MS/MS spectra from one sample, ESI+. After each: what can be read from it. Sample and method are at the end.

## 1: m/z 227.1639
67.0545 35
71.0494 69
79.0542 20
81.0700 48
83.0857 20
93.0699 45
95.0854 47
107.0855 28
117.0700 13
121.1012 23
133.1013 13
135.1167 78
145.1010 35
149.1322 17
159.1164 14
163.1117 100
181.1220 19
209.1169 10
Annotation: Composition C13H23O3+; not identified further. (p = 1.00). RT 205 s.
Peak assignments: 67.0545 C5H7+ (C8H16O3 lost) | 71.0494 C4H7O+ (C9H16O2 lost) | 79.0542 C6H7+ (C7H16O3 lost) | 81.0700 C6H9+ (C7H14O3 lost) | 83.0857 C6H11+ (C7H12O3 lost) | 93.0699 C7H9+ (C6H14O3 lost) | 95.0854 C7H11+ (C6H12O3 lost) | 107.0855 C8H11+ (C5H12O3 lost) | 117.0700 C9H9+ (C4H14O3 lost) | 121.1012 C9H13+ (C4H10O3 lost) | 133.1013 C10H13+ (C3H10O3 lost) | 135.1167 C10H15+ (C3H8O3 lost) | 145.1010 C11H13+ (C2H10O3 lost) | 149.1322 C11H17+ (C2H6O3 lost) | 159.1164 C12H15+ (CH8O3 lost) | 163.1117 C11H15O+ (C2H8O2 lost) | 181.1220 C11H17O2+ (C2H6O lost)

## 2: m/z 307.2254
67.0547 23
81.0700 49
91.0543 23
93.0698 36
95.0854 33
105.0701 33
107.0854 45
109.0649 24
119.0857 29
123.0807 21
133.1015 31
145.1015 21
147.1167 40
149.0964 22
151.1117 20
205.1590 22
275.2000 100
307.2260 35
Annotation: Composition C19H31O3+; not identified further. (p = 1.00). RT 206 s.
Peak assignments: 67.0547 C5H7+ | 81.0700 C6H9+ | 91.0543 C7H7+ | 93.0698 C7H9+ | 95.0854 C7H11+ | 105.0701 C8H9+ | 107.0854 C8H11+ | 109.0649 C7H9O+ (C12H22O2 lost) | 119.0857 C9H11+ (C10H20O3 lost) | 123.0807 C8H11O+ (C11H20O2 lost) | 133.1015 C10H13+ (C9H18O3 lost) | 145.1015 C11H13+ (C8H18O3 lost) | 147.1167 C11H15+ (C8H16O3 lost) | 149.0964 C10H13O+ (C9H18O2 lost) | 151.1117 C10H15O+ (C9H16O2 lost) | 205.1590 C14H21O+ (C5H10O2 lost) | 275.2000 C18H27O2+ (CH4O lost) | 307.2260 C19H31O3+ precursor

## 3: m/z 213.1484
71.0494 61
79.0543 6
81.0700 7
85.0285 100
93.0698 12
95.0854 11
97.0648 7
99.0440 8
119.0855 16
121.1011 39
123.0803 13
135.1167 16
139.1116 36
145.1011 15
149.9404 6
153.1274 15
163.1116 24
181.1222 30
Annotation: Likely formula C12H20O3 ([M+H]+, ion C12H21O3+). (p = 0.96). RT 208 s.
Peak assignments: 71.0494 C4H7O+ (C8H14O2 lost) | 79.0543 C6H7+ (C6H14O3 lost) | 81.0700 C6H9+ (C6H12O3 lost) | 85.0285 C4H5O2+ (C8H16O lost) | 93.0698 C7H9+ (C5H12O3 lost) | 95.0854 C7H11+ (C5H10O3 lost) | 97.0648 C6H9O+ (C6H12O2 lost) | 99.0440 C5H7O2+ (C7H14O lost) | 119.0855 C9H11+ (C3H10O3 lost) | 121.1011 C9H13+ (C3H8O3 lost) | 123.0803 C8H11O+ (C4H10O2 lost) | 135.1167 C10H15+ (C2H6O3 lost) | 139.1116 C9H15O+ (C3H6O2 lost) | 145.1011 C11H13+ (CH8O3 lost) | 153.1274 C10H17O+ (C2H4O2 lost) | 163.1116 C11H15O+ (CH6O2 lost) | 181.1222 C11H17O2+ (CH4O lost)

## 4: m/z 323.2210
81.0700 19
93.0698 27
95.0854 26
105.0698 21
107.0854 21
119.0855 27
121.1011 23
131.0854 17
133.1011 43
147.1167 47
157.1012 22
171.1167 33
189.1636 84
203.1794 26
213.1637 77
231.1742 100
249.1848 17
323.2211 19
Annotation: Composition C19H31O4+; not identified further. (p = 1.00). RT 212 s.
Peak assignments: 81.0700 C6H9+ | 93.0698 C7H9+ | 95.0854 C7H11+ | 105.0698 C8H9+ | 107.0854 C8H11+ | 119.0855 C9H11+ | 121.1011 C9H13+ | 131.0854 C10H11+ (C9H20O4 lost) | 133.1011 C10H13+ (C9H18O4 lost) | 147.1167 C11H15+ (C8H16O4 lost) | 157.1012 C12H13+ (C7H18O4 lost) | 171.1167 C13H15+ (C6H16O4 lost) | 189.1636 C14H21+ (C5H10O4 lost) | 203.1794 C15H23+ (C4H8O4 lost) | 213.1637 C16H21+ (C3H10O4 lost) | 231.1742 C16H23O+ (C3H8O3 lost) | 249.1848 C16H25O2+ (C3H6O2 lost) | 323.2211 C19H31O4+ precursor

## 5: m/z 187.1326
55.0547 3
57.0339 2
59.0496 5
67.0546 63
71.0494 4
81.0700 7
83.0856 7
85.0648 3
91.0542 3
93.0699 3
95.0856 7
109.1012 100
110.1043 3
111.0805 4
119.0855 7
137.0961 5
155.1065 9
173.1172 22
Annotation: Likely formula C10H18O3 ([M+H]+, ion C10H19O3+). (p = 0.99). RT 213 s.
Peak assignments: 59.0496 C3H7O+ (C7H12O2 lost) | 67.0546 C5H7+ (C5H12O3 lost) | 71.0494 C4H7O+ (C6H12O2 lost) | 81.0700 C6H9+ (C4H10O3 lost) | 83.0856 C6H11+ (C4H8O3 lost) | 95.0856 C7H11+ (C3H8O3 lost) | 109.1012 C8H13+ (C2H6O3 lost) | 111.0805 C7H11O+ (C3H8O2 lost) | 119.0855 C9H11+ (CH8O3 lost) | 137.0961 C9H13O+ (CH6O2 lost) | 155.1065 C9H15O2+ (CH4O lost) | 173.1172 C9H17O3+ (CH2 lost)
Chance of each structure for C10H18O3 [M+H]+: Methyl 9-oxononanoate, COC(=O)CCCCCCCC=O, p=33% | none of these, p=67%

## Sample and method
Source given for the study: environmental samples
Mass spectrometer: Q Exactive
Preparation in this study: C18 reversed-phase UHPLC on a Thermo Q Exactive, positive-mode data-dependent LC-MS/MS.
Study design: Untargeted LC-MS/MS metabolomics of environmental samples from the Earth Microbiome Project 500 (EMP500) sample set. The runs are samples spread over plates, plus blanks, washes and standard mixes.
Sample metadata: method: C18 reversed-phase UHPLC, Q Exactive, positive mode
Dataset: EMP 500 Metabolomics
Accession: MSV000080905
